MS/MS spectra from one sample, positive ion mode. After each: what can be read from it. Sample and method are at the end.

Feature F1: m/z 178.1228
mz:58.066; h:182; annotation:C3H8N+ (loss of C8H8O)
mz:59.069; h:9
mz:59.074; h:9
mz:88.022; h:62
mz:91.054; h:122; annotation:C7H7+ (loss of C4H9NO)
mz:92.058; h:7
mz:119.049; h:483; annotation:C8H7O+ (loss of C3H9N)
mz:120.053; h:61
mz:121.066; h:13
mz:131.976; h:10
mz:134.098; h:8
mz:136.089; h:8
mz:137.965; h:8
mz:149.986; h:8
mz:152.072; h:7
mz:154.943; h:9
mz:155.977; h:40
mz:161.098; h:9
mz:172.953; h:53
mz:174.988; h:30
mz:176.035; h:6
mz:178.123; h:999; annotation:C11H16NO+ precursor
What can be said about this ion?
Ion formula C11H16NO+; adduct and structure open. Confidence 1.00. It comes off at 146 s.
Candidates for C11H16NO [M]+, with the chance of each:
- 0.28 (3-formylphenyl)methyl-trimethylazanium, C[N+](C)(C)Cc1cccc(C=O)c1
- 0.27 (2-formylphenyl)methyl-trimethylazanium, C[N+](C)(C)Cc1ccccc1C=O
- 0.16 trimethyl(phenacyl)azanium, C[N+](C)(C)CC(=O)c1ccccc1
- 0.04 (4-formylphenyl)methyl-trimethylazanium, C[N+](C)(C)Cc1ccc(C=O)cc1
- 0.25 none of these

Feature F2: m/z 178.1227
mz:58.066; h:186; annotation:C3H8N+ (loss of C8H8O)
mz:59.074; h:9
mz:66.025; h:6
mz:88.022; h:60
mz:91.054; h:133; annotation:C7H7+ (loss of C4H9NO)
mz:92.058; h:7
mz:94.066; h:10
mz:119.049; h:461; annotation:C8H7O+ (loss of C3H9N)
mz:120.054; h:51
mz:120.083; h:6
mz:121.066; h:27; annotation:C8H9O+ (loss of C3H7N)
mz:131.976; h:11
mz:134.098; h:7
mz:136.078; h:7
mz:137.084; h:8
mz:147.046; h:9
mz:151.063; h:8
mz:155.977; h:40
mz:156.978; h:10
mz:172.953; h:49
mz:174.986; h:8
mz:178.123; h:999; annotation:C11H16NO+ precursor
What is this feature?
Ion formula C11H16NO+; adduct and structure open. Confidence 1.00. It comes off at 156 s.
Candidates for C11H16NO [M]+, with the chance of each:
- 0.28 (3-formylphenyl)methyl-trimethylazanium, C[N+](C)(C)Cc1cccc(C=O)c1
- 0.27 (2-formylphenyl)methyl-trimethylazanium, C[N+](C)(C)Cc1ccccc1C=O
- 0.16 trimethyl(phenacyl)azanium, C[N+](C)(C)CC(=O)c1ccccc1
- 0.04 (4-formylphenyl)methyl-trimethylazanium, C[N+](C)(C)Cc1ccc(C=O)cc1
- 0.25 none of these

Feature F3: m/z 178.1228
mz:52.001; h:6
mz:58.066; h:211; annotation:C3H8N+ (loss of C8H8O)
mz:59.050; h:76; annotation:C3H7O+ (loss of C8H9N)
mz:59.069; h:11
mz:59.074; h:12
mz:60.034; h:7
mz:84.960; h:10
mz:88.022; h:71
mz:91.054; h:146; annotation:C7H7+ (loss of C4H9NO)
mz:92.058; h:10
mz:108.046; h:7
mz:119.049; h:497; annotation:C8H7O+ (loss of C3H9N)
mz:120.054; h:62
mz:131.976; h:10
mz:134.098; h:11
mz:141.960; h:8
mz:155.977; h:41
mz:172.953; h:58
mz:174.987; h:18
mz:178.123; h:999; annotation:C11H16NO+ precursor
Identity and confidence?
Ion formula C11H16NO+; adduct and structure open. Confidence 1.00. It comes off at 167 s.
Candidates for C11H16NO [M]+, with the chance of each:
- 0.28 (3-formylphenyl)methyl-trimethylazanium, C[N+](C)(C)Cc1cccc(C=O)c1
- 0.27 (2-formylphenyl)methyl-trimethylazanium, C[N+](C)(C)Cc1ccccc1C=O
- 0.16 trimethyl(phenacyl)azanium, C[N+](C)(C)CC(=O)c1ccccc1
- 0.04 (4-formylphenyl)methyl-trimethylazanium, C[N+](C)(C)Cc1ccc(C=O)cc1
- 0.25 none of these

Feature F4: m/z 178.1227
mz:58.066; h:256; annotation:C3H8N+ (loss of C8H8O)
mz:59.050; h:19
mz:59.074; h:13
mz:63.940; h:6
mz:84.960; h:7
mz:88.022; h:97
mz:88.928; h:7
mz:91.054; h:154; annotation:C7H7+ (loss of C4H9NO)
mz:94.066; h:11
mz:119.049; h:616; annotation:C8H7O+ (loss of C3H9N)
mz:120.054; h:52
mz:121.066; h:12
mz:131.976; h:37
mz:134.099; h:14
mz:136.077; h:8
mz:137.084; h:15
mz:154.944; h:12
mz:155.976; h:33
mz:172.953; h:64
mz:174.987; h:10
mz:178.123; h:999; annotation:C11H16NO+ precursor
What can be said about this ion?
Ion formula C11H16NO+; adduct and structure open. Confidence 1.00. It comes off at 177 s.
Candidates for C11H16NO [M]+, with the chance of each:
- 0.28 (3-formylphenyl)methyl-trimethylazanium, C[N+](C)(C)Cc1cccc(C=O)c1
- 0.27 (2-formylphenyl)methyl-trimethylazanium, C[N+](C)(C)Cc1ccccc1C=O
- 0.16 trimethyl(phenacyl)azanium, C[N+](C)(C)CC(=O)c1ccccc1
- 0.04 (4-formylphenyl)methyl-trimethylazanium, C[N+](C)(C)Cc1ccc(C=O)cc1
- 0.25 none of these

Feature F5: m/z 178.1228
mz:58.066; h:205; annotation:C3H8N+ (loss of C8H8O)
mz:58.894; h:6
mz:59.069; h:8
mz:59.073; h:20
mz:61.079; h:6
mz:88.022; h:67
mz:91.054; h:141; annotation:C7H7+ (loss of C4H9NO)
mz:94.066; h:16
mz:119.049; h:536; annotation:C8H7O+ (loss of C3H9N)
mz:120.054; h:50
mz:121.066; h:32; annotation:C8H9O+ (loss of C3H7N)
mz:131.975; h:8
mz:135.046; h:8
mz:138.056; h:8
mz:141.976; h:7
mz:149.987; h:7
mz:155.975; h:49
mz:172.955; h:46
mz:174.986; h:10
mz:178.123; h:999; annotation:C11H16NO+ precursor
Identity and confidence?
Ion formula C11H16NO+; adduct and structure open. Confidence 1.00. It comes off at 188 s.
Candidates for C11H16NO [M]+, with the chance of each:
- 0.28 (3-formylphenyl)methyl-trimethylazanium, C[N+](C)(C)Cc1cccc(C=O)c1
- 0.27 (2-formylphenyl)methyl-trimethylazanium, C[N+](C)(C)Cc1ccccc1C=O
- 0.16 trimethyl(phenacyl)azanium, C[N+](C)(C)CC(=O)c1ccccc1
- 0.04 (4-formylphenyl)methyl-trimethylazanium, C[N+](C)(C)Cc1ccc(C=O)cc1
- 0.25 none of these

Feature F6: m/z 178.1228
mz:52.034; h:6
mz:56.050; h:6
mz:58.066; h:224; annotation:C3H8N+ (loss of C8H8O)
mz:59.074; h:11
mz:88.022; h:92
mz:91.054; h:113; annotation:C7H7+ (loss of C4H9NO)
mz:94.066; h:10
mz:119.049; h:460; annotation:C8H7O+ (loss of C3H9N)
mz:120.054; h:27
mz:121.066; h:6
mz:131.976; h:8
mz:134.098; h:10
mz:136.077; h:9
mz:136.088; h:8
mz:137.084; h:11
mz:147.046; h:10
mz:152.072; h:7
mz:155.975; h:52
mz:160.079; h:8
mz:172.955; h:43
mz:174.987; h:10
mz:178.123; h:999; annotation:C11H16NO+ precursor
What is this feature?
Ion formula C11H16NO+; adduct and structure open. Confidence 1.00. It comes off at 198 s.
Candidates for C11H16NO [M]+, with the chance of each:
- 0.28 (3-formylphenyl)methyl-trimethylazanium, C[N+](C)(C)Cc1cccc(C=O)c1
- 0.27 (2-formylphenyl)methyl-trimethylazanium, C[N+](C)(C)Cc1ccccc1C=O
- 0.16 trimethyl(phenacyl)azanium, C[N+](C)(C)CC(=O)c1ccccc1
- 0.04 (4-formylphenyl)methyl-trimethylazanium, C[N+](C)(C)Cc1ccc(C=O)cc1
- 0.25 none of these

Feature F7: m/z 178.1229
mz:58.066; h:228; annotation:C3H8N+ (loss of C8H8O)
mz:59.069; h:8
mz:59.074; h:10
mz:68.938; h:7
mz:88.022; h:90
mz:91.054; h:120; annotation:C7H7+ (loss of C4H9NO)
mz:94.066; h:11
mz:102.972; h:6
mz:105.071; h:7
mz:108.045; h:6
mz:119.049; h:503; annotation:C8H7O+ (loss of C3H9N)
mz:120.046; h:7
mz:120.054; h:33
mz:121.066; h:10
mz:127.925; h:7
mz:131.976; h:14
mz:132.961; h:9
mz:136.078; h:7
mz:136.088; h:8
mz:154.944; h:10
mz:155.977; h:59
mz:161.061; h:9
mz:172.952; h:53
mz:174.989; h:8
mz:178.123; h:999; annotation:C11H16NO+ precursor
Which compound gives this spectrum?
Ion formula C11H16NO+; adduct and structure open. Confidence 1.00. It comes off at 209 s.
Candidates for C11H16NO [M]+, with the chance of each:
- 0.28 (3-formylphenyl)methyl-trimethylazanium, C[N+](C)(C)Cc1cccc(C=O)c1
- 0.27 (2-formylphenyl)methyl-trimethylazanium, C[N+](C)(C)Cc1ccccc1C=O
- 0.16 trimethyl(phenacyl)azanium, C[N+](C)(C)CC(=O)c1ccccc1
- 0.04 (4-formylphenyl)methyl-trimethylazanium, C[N+](C)(C)Cc1ccc(C=O)cc1
- 0.25 none of these

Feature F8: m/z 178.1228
mz:56.966; h:8
mz:58.066; h:210; annotation:C3H8N+ (loss of C8H8O)
mz:59.074; h:26
mz:66.925; h:6
mz:67.021; h:6
mz:88.022; h:89
mz:91.054; h:118; annotation:C7H7+ (loss of C4H9NO)
mz:94.066; h:6
mz:119.049; h:493; annotation:C8H7O+ (loss of C3H9N)
mz:120.054; h:43
mz:121.066; h:10
mz:133.066; h:11
mz:136.087; h:8
mz:137.074; h:8
mz:137.084; h:12
mz:141.962; h:7
mz:142.134; h:8
mz:149.986; h:7
mz:154.944; h:15
mz:155.977; h:36
mz:162.105; h:8
mz:172.953; h:55
mz:178.123; h:999; annotation:C11H16NO+ precursor
Annotation?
Ion formula C11H16NO+; adduct and structure open. Confidence 1.00. It comes off at 219 s.
Candidates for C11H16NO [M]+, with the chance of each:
- 0.28 (3-formylphenyl)methyl-trimethylazanium, C[N+](C)(C)Cc1cccc(C=O)c1
- 0.27 (2-formylphenyl)methyl-trimethylazanium, C[N+](C)(C)Cc1ccccc1C=O
- 0.16 trimethyl(phenacyl)azanium, C[N+](C)(C)CC(=O)c1ccccc1
- 0.04 (4-formylphenyl)methyl-trimethylazanium, C[N+](C)(C)Cc1ccc(C=O)cc1
- 0.25 none of these

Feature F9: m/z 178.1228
mz:58.066; h:187; annotation:C3H8N+ (loss of C8H8O)
mz:59.074; h:17
mz:88.022; h:88
mz:91.055; h:115; annotation:C7H7+ (loss of C4H9NO)
mz:92.058; h:8
mz:105.034; h:8
mz:119.049; h:522; annotation:C8H7O+ (loss of C3H9N)
mz:120.054; h:48
mz:131.976; h:9
mz:132.961; h:11
mz:137.083; h:7
mz:147.045; h:11
mz:149.986; h:9
mz:155.977; h:51
mz:172.953; h:52
mz:178.123; h:999; annotation:C11H16NO+ precursor
Annotation?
Ion formula C11H16NO+; adduct and structure open. Confidence 1.00. It comes off at 230 s.
Candidates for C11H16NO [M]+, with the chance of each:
- 0.28 (3-formylphenyl)methyl-trimethylazanium, C[N+](C)(C)Cc1cccc(C=O)c1
- 0.27 (2-formylphenyl)methyl-trimethylazanium, C[N+](C)(C)Cc1ccccc1C=O
- 0.16 trimethyl(phenacyl)azanium, C[N+](C)(C)CC(=O)c1ccccc1
- 0.04 (4-formylphenyl)methyl-trimethylazanium, C[N+](C)(C)Cc1ccc(C=O)cc1
- 0.25 none of these

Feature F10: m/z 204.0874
mz:54.013; h:37
mz:60.045; h:202; annotation:C2H6NO+ (loss of C6H8O4)
mz:60.078; h:38
mz:72.081; h:42; annotation:C4H10N+ (loss of C4H4O5)
mz:84.044; h:554; annotation:C4H6NO+ (loss of C4H8O4)
mz:84.960; h:529
mz:86.097; h:61; annotation:C5H12N+ (loss of C3H2O5)
mz:97.030; h:57; annotation:C5H5O2+ (loss of C3H9NO3)
mz:102.971; h:49
mz:107.061; h:53
mz:113.965; h:104
mz:116.054; h:176
mz:120.982; h:73
mz:126.055; h:999; annotation:C6H8NO2+ (loss of C2H6O3)
mz:128.952; h:76
mz:131.976; h:110
mz:133.105; h:53
mz:135.009; h:61
mz:138.055; h:423; annotation:C7H8NO2+ (loss of CH6O3)
mz:143.999; h:60
mz:144.067; h:107; annotation:C6H10NO3+ (loss of C2H4O2)
mz:144.994; h:71
mz:162.010; h:263
mz:163.004; h:62
Best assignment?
Ion formula C8H14NO5+; adduct and structure open. May be an in-source fragment. Confidence 1.00. It comes off at 233 s.

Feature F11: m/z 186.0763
mz:55.935; h:118
mz:60.045; h:33
mz:70.066; h:59; annotation:C4H8N+ (loss of C4H4O4)
mz:83.086; h:102; annotation:C6H11+ (loss of C2HNO4)
mz:84.044; h:441; annotation:C4H6NO+ (loss of C4H6O3)
mz:84.960; h:247
mz:85.029; h:30
mz:88.022; h:587
mz:90.948; h:87
mz:98.060; h:96; annotation:C5H8NO+ (loss of C3H4O3)
mz:102.971; h:64
mz:105.935; h:101
mz:114.056; h:59; annotation:C5H8NO2+ (loss of C3H4O2)
mz:120.982; h:31
mz:123.945; h:145
mz:124.041; h:75; annotation:C6H6NO2+ (loss of C2H6O2)
mz:126.055; h:999; annotation:C6H8NO2+ (loss of C2H4O2)
mz:127.060; h:75
mz:128.952; h:48
mz:135.947; h:53
mz:144.066; h:229; annotation:C6H10NO3+ (loss of C2H2O)
mz:146.963; h:89
mz:153.957; h:31
mz:162.010; h:62
mz:163.940; h:168
mz:164.985; h:29
mz:181.952; h:118
mz:186.076; h:137; annotation:C8H12NO4+ precursor
Identity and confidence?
Ion formula C8H12NO4+; adduct and structure open. May be an in-source fragment. Confidence 1.00. It comes off at 234 s.

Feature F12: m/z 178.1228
mz:56.966; h:8
mz:58.066; h:240; annotation:C3H8N+ (loss of C8H8O)
mz:59.074; h:26
mz:60.045; h:6
mz:88.022; h:58
mz:91.054; h:125; annotation:C7H7+ (loss of C4H9NO)
mz:94.066; h:12
mz:105.071; h:9
mz:108.082; h:7
mz:110.072; h:6
mz:119.049; h:516; annotation:C8H7O+ (loss of C3H9N)
mz:120.054; h:42
mz:121.066; h:8
mz:134.098; h:9
mz:137.083; h:11
mz:154.943; h:8
mz:155.977; h:40
mz:172.942; h:8
mz:172.955; h:45
mz:178.123; h:999; annotation:C11H16NO+ precursor
Annotation?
Ion formula C11H16NO+; adduct and structure open. Confidence 1.00. It comes off at 240 s.
Candidates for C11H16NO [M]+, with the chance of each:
- 0.28 (3-formylphenyl)methyl-trimethylazanium, C[N+](C)(C)Cc1cccc(C=O)c1
- 0.27 (2-formylphenyl)methyl-trimethylazanium, C[N+](C)(C)Cc1ccccc1C=O
- 0.16 trimethyl(phenacyl)azanium, C[N+](C)(C)CC(=O)c1ccccc1
- 0.04 (4-formylphenyl)methyl-trimethylazanium, C[N+](C)(C)Cc1ccc(C=O)cc1
- 0.25 none of these

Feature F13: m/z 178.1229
mz:58.066; h:207; annotation:C3H8N+ (loss of C8H8O)
mz:59.074; h:9
mz:85.095; h:7
mz:88.022; h:106
mz:91.054; h:125; annotation:C7H7+ (loss of C4H9NO)
mz:92.058; h:7
mz:94.066; h:7
mz:105.070; h:9
mz:119.049; h:491; annotation:C8H7O+ (loss of C3H9N)
mz:120.053; h:53
mz:121.066; h:13
mz:131.976; h:12
mz:136.077; h:10
mz:137.073; h:9
mz:137.084; h:7
mz:138.093; h:8
mz:155.977; h:42
mz:172.954; h:49
mz:178.123; h:999; annotation:C11H16NO+ precursor
Best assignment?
Ion formula C11H16NO+; adduct and structure open. Confidence 1.00. It comes off at 251 s.
Candidates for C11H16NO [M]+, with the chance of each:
- 0.28 (3-formylphenyl)methyl-trimethylazanium, C[N+](C)(C)Cc1cccc(C=O)c1
- 0.27 (2-formylphenyl)methyl-trimethylazanium, C[N+](C)(C)Cc1ccccc1C=O
- 0.16 trimethyl(phenacyl)azanium, C[N+](C)(C)CC(=O)c1ccccc1
- 0.04 (4-formylphenyl)methyl-trimethylazanium, C[N+](C)(C)Cc1ccc(C=O)cc1
- 0.25 none of these

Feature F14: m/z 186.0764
mz:55.935; h:93
mz:70.066; h:49; annotation:C4H8N+ (loss of C4H4O4)
mz:83.086; h:136; annotation:C6H11+ (loss of C2HNO4)
mz:84.044; h:452; annotation:C4H6NO+ (loss of C4H6O3)
mz:84.960; h:291
mz:85.029; h:32
mz:88.022; h:534
mz:90.948; h:86
mz:96.045; h:66; annotation:C5H6NO+ (loss of C3H6O3)
mz:98.060; h:100; annotation:C5H8NO+ (loss of C3H4O3)
mz:102.971; h:71
mz:105.935; h:98
mz:114.056; h:31
mz:119.977; h:59
mz:123.946; h:105
mz:124.040; h:97; annotation:C6H6NO2+ (loss of C2H6O2)
mz:126.055; h:999; annotation:C6H8NO2+ (loss of C2H4O2)
mz:127.058; h:105
mz:128.952; h:66
mz:134.014; h:59
mz:136.955; h:65
mz:144.066; h:238; annotation:C6H10NO3+ (loss of C2H2O)
mz:146.963; h:63
mz:162.009; h:65
mz:163.941; h:114
mz:168.068; h:78
mz:181.951; h:125
mz:186.076; h:152; annotation:C8H12NO4+ precursor
Which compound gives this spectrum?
Ion formula C8H12NO4+; adduct and structure open. Confidence 1.00. It comes off at 255 s.
Candidates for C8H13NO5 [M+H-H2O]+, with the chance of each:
- 0.16 CC(=O)NC1C2OCC(O2)C(O)C1O
- 0.84 none of these

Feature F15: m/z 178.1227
mz:56.966; h:7
mz:58.066; h:218; annotation:C3H8N+ (loss of C8H8O)
mz:59.069; h:7
mz:59.074; h:15
mz:73.038; h:7
mz:84.930; h:6
mz:88.022; h:75
mz:88.916; h:6
mz:91.055; h:109; annotation:C7H7+ (loss of C4H9NO)
mz:92.058; h:7
mz:94.065; h:9
mz:119.049; h:487; annotation:C8H7O+ (loss of C3H9N)
mz:119.086; h:7
mz:120.054; h:51
mz:121.066; h:9
mz:132.960; h:7
mz:134.098; h:9
mz:136.088; h:7
mz:147.045; h:8
mz:155.977; h:41
mz:172.955; h:37
mz:178.123; h:999; annotation:C11H16NO+ precursor
Which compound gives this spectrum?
Ion formula C11H16NO+; adduct and structure open. Confidence 1.00. It comes off at 261 s.
Candidates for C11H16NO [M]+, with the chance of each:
- 0.28 (3-formylphenyl)methyl-trimethylazanium, C[N+](C)(C)Cc1cccc(C=O)c1
- 0.27 (2-formylphenyl)methyl-trimethylazanium, C[N+](C)(C)Cc1ccccc1C=O
- 0.16 trimethyl(phenacyl)azanium, C[N+](C)(C)CC(=O)c1ccccc1
- 0.04 (4-formylphenyl)methyl-trimethylazanium, C[N+](C)(C)Cc1ccc(C=O)cc1
- 0.25 none of these

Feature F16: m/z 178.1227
mz:50.014; h:5
mz:56.921; h:5
mz:57.034; h:228; annotation:C3H5O+ (loss of C8H11N)
mz:58.066; h:248; annotation:C3H8N+ (loss of C8H8O)
mz:59.074; h:11
mz:88.022; h:74
mz:91.054; h:122; annotation:C7H7+ (loss of C4H9NO)
mz:92.058; h:7
mz:119.049; h:495; annotation:C8H7O+ (loss of C3H9N)
mz:120.054; h:48
mz:120.083; h:8
mz:121.066; h:11
mz:129.995; h:7
mz:134.014; h:10
mz:134.098; h:9
mz:137.084; h:23
mz:138.092; h:8
mz:149.987; h:7
mz:151.077; h:60
mz:155.977; h:49
mz:172.955; h:38
mz:178.123; h:999; annotation:C11H16NO+ precursor
Best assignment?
Ion formula C11H16NO+; adduct and structure open. Confidence 1.00. It comes off at 271 s.
Candidates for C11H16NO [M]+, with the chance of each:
- 0.27 (3-formylphenyl)methyl-trimethylazanium, C[N+](C)(C)Cc1cccc(C=O)c1
- 0.27 (2-formylphenyl)methyl-trimethylazanium, C[N+](C)(C)Cc1ccccc1C=O
- 0.16 trimethyl(phenacyl)azanium, C[N+](C)(C)CC(=O)c1ccccc1
- 0.04 (4-formylphenyl)methyl-trimethylazanium, C[N+](C)(C)Cc1ccc(C=O)cc1
- 0.26 none of these

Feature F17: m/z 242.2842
mz:57.070; h:617; annotation:C4H9+ (loss of C12H27N)
mz:62.061; h:80
mz:71.086; h:498; annotation:C5H11+ (loss of C11H25N)
mz:84.960; h:61
mz:85.102; h:283; annotation:C6H13+ (loss of C10H23N)
mz:131.975; h:54
mz:159.971; h:91
mz:162.009; h:250
mz:177.981; h:123
mz:217.915; h:52
mz:242.284; h:999; annotation:C16H36N+ precursor
Identity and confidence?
Ion formula C16H36N+; adduct and structure open. Confidence 1.00. It comes off at 276 s.

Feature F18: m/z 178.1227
mz:57.034; h:9
mz:58.066; h:204; annotation:C3H8N+ (loss of C8H8O)
mz:59.074; h:13
mz:88.022; h:91
mz:91.054; h:137; annotation:C7H7+ (loss of C4H9NO)
mz:96.046; h:7
mz:97.016; h:7
mz:109.077; h:7
mz:119.049; h:517; annotation:C8H7O+ (loss of C3H9N)
mz:120.054; h:52
mz:136.078; h:9
mz:136.088; h:9
mz:149.986; h:9
mz:155.977; h:44
mz:172.954; h:26
mz:178.123; h:999; annotation:C11H16NO+ precursor
What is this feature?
Ion formula C11H16NO+; adduct and structure open. Confidence 1.00. It comes off at 292 s.
Candidates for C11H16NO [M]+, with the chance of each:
- 0.28 (3-formylphenyl)methyl-trimethylazanium, C[N+](C)(C)Cc1cccc(C=O)c1
- 0.27 (2-formylphenyl)methyl-trimethylazanium, C[N+](C)(C)Cc1ccccc1C=O
- 0.16 trimethyl(phenacyl)azanium, C[N+](C)(C)CC(=O)c1ccccc1
- 0.04 (4-formylphenyl)methyl-trimethylazanium, C[N+](C)(C)Cc1ccc(C=O)cc1
- 0.25 none of these

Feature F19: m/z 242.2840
mz:57.070; h:414; annotation:C4H9+ (loss of C12H27N)
mz:58.074; h:24
mz:69.071; h:18; annotation:C5H9+ (loss of C11H27N)
mz:71.086; h:315; annotation:C5H11+ (loss of C11H25N)
mz:72.090; h:19
mz:85.101; h:220; annotation:C6H13+ (loss of C10H23N)
mz:86.097; h:17; annotation:C5H12N+ (loss of C11H24)
mz:95.086; h:25
mz:121.103; h:14
mz:126.046; h:13
mz:131.976; h:24
mz:149.986; h:15
mz:159.972; h:22
mz:162.009; h:16
mz:177.981; h:20
mz:233.111; h:13
mz:242.284; h:999; annotation:C16H36N+ precursor
Annotation?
Ion formula C16H36N+; adduct and structure open. Confidence 1.00. It comes off at 297 s.

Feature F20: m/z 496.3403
mz:59.050; h:49; annotation:C3H7O+
mz:60.081; h:35
mz:74.895; h:19
mz:86.097; h:161; annotation:C5H12N+
mz:87.044; h:725; annotation:C4H7O2+
mz:104.107; h:809; annotation:C5H14NO+
mz:105.111; h:37
mz:125.001; h:92; annotation:C2H6O4P+
mz:184.074; h:999; annotation:C5H15NO4P+
mz:185.052; h:21
mz:185.079; h:54
mz:221.868; h:26
mz:311.315; h:27
mz:336.266; h:24
mz:478.336; h:33
Identity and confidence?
lysophosphatidylcholine; LPC 16:0; C24H50NO7P; [M+H]+. The spectrum gives chain length, not branching or attachment site. It comes off at 301 s.

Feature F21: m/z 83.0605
mz:53.003; h:12
mz:55.019; h:16
mz:55.055; h:84
mz:56.050; h:736; annotation:C3H6N+ (loss of HCN)
mz:56.965; h:116
mz:60.958; h:88
mz:68.025; h:14
mz:71.030; h:84
mz:74.097; h:46
mz:83.060; h:999; annotation:C4H7N2+ precursor
Which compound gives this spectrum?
Likely formula C4H6N2 ([M+H]+, ion C4H7N2+). Confidence 0.93. It comes off at 301 s.
Candidates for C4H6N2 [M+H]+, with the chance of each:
- 0.32 Fomepizole, Cc1cn[nH]c1
- 0.09 4-methylimidazole, Cc1cnc[nH]1
- 0.59 none of these

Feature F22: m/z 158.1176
mz:55.935; h:186
mz:56.050; h:222; annotation:C3H6N+ (loss of C5H10O2)
mz:69.070; h:167; annotation:C5H9+ (loss of C3H7NO2)
mz:70.065; h:98; annotation:C4H8N+ (loss of C4H8O2)
mz:72.045; h:41; annotation:C3H6NO+ (loss of C5H10O)
mz:72.082; h:60; annotation:C4H10N+ (loss of C4H6O2)
mz:72.938; h:47
mz:86.096; h:420; annotation:C5H12N+ (loss of C3H4O2)
mz:88.969; h:47
mz:90.949; h:66
mz:90.977; h:47
mz:102.055; h:168; annotation:C4H8NO2+ (loss of C4H8)
mz:112.076; h:104; annotation:C6H10NO+ (loss of C2H6O)
mz:112.112; h:999; annotation:C7H14N+ (loss of CH2O2)
mz:113.116; h:91
mz:113.964; h:87
mz:114.093; h:44; annotation:C6H12NO+ (loss of C2H4O)
mz:115.979; h:71
mz:125.963; h:51
mz:128.951; h:156
mz:130.124; h:86; annotation:C7H16NO+ (loss of CO)
mz:131.974; h:388
mz:133.992; h:48
mz:135.946; h:84
mz:146.961; h:165
mz:149.985; h:204
mz:153.956; h:84
mz:158.118; h:191; annotation:C8H16NO2+ precursor
What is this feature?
Ion formula C8H16NO2+; adduct and structure open. Confidence 0.99. It comes off at 302 s.

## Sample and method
MS platform: Q-Exactive
Study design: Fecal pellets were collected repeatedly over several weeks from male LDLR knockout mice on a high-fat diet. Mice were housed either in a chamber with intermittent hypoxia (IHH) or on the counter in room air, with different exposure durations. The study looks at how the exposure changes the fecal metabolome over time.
Run type: blank
Dataset: Mouse Fecal Metabolites
